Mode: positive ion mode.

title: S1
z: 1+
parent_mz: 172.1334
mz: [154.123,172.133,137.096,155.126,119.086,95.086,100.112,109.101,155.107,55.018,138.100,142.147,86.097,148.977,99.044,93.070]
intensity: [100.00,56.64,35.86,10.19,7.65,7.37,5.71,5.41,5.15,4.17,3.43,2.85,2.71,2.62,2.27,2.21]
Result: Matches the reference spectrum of gabapentin. Formula C9H17NO2, ion [M+H]+, structure NCC1(CC(=O)O)CCCCC1. (Organic acids and derivatives > Carboxylic acids and derivatives). Eluted at 136 s.
Peaks: m/z 55.018 C3H3O+ | m/z 93.070 C7H9+ (C2H9NO2 lost) | m/z 95.086 C7H11+ (C2H7NO2 lost) | m/z 109.101 C8H13+ (CH5NO2 lost) | m/z 119.086 C9H11+ (2 H2O + NH3 lost) | m/z 137.096 C9H13O+ (H2O + NH3 lost) | m/z 154.123 C9H16NO+ (H2O lost) | m/z 155.107 C9H15O2+ (NH3 lost) | m/z 172.133 precursor

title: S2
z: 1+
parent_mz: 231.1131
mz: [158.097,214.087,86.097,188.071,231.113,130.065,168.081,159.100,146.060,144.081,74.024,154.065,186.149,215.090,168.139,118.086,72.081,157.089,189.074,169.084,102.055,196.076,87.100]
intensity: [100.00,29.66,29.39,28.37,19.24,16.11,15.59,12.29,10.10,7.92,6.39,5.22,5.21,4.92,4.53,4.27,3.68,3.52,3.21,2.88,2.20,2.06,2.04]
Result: Tentative: Tetrahydroharman-3-carboxylic acid (C13H14N2O2, [M+H]+), CC1NC(C(=O)O)Cc2c1[nH]c1ccccc21, or a close isomer. Belongs to Harmala alkaloids. Eluted at 137 s.
Peaks: m/z 74.024 C2H4NO2+ | m/z 102.055 C4H8NO2+ | m/z 130.065 C9H8N+ | m/z 144.081 C10H10N+ (C3H5NO2 lost) | m/z 146.060 C9H8NO+ (C4H7NO lost) | m/z 154.065 C11H8N+ (C2H7NO2 lost) | m/z 158.097 C11H12N+ (C2H3NO2 lost) | m/z 168.081 C12H10N+ (CH5NO2 lost) | m/z 188.071 C11H10NO2+ (C2H5N lost) | m/z 196.076 C13H10NO+ (H2O + NH3 lost) | m/z 214.087 C13H12NO2+ (NH3 lost) | m/z 231.113 precursor

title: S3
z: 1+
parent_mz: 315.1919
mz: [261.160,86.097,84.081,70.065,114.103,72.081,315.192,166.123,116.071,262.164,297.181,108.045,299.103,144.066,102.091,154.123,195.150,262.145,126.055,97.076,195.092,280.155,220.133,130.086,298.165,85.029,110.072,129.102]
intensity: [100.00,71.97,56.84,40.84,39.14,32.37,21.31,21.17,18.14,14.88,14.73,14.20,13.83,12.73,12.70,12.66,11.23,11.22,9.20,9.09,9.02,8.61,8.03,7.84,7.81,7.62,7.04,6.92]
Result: Ion formula probably C15H27N2O5+. Eluted at 133 s.
Peaks: m/z 70.065 C4H8N+ | m/z 72.081 C4H10N+ | m/z 84.081 C5H10N+ | m/z 85.029 C4H5O2+ | m/z 86.097 C5H12N+ | m/z 97.076 C5H9N2+ | m/z 102.091 C5H12NO+ | m/z 108.045 C6H6NO+ | m/z 116.071 C5H10NO2+ | m/z 126.055 C6H8NO2+ | m/z 129.102 C6H13N2O+ | m/z 130.086 C6H12NO2+ | m/z 144.066 C6H10NO3+ | m/z 154.123 C9H16NO+ | m/z 166.123 C10H16NO+ | m/z 195.150 C11H19N2O+ | m/z 220.133 C13H18NO2+ (C2H9NO3 lost) | m/z 261.160 C15H21N2O2+ (3 H2O lost) | m/z 262.145 C15H20NO3+ (2 H2O + NH3 lost) | m/z 280.155 C15H22NO4+ (H2O + NH3 lost) | m/z 297.181 C15H25N2O4+ (H2O lost) | m/z 298.165 C15H24NO5+ (NH3 lost) | m/z 315.192 precursor
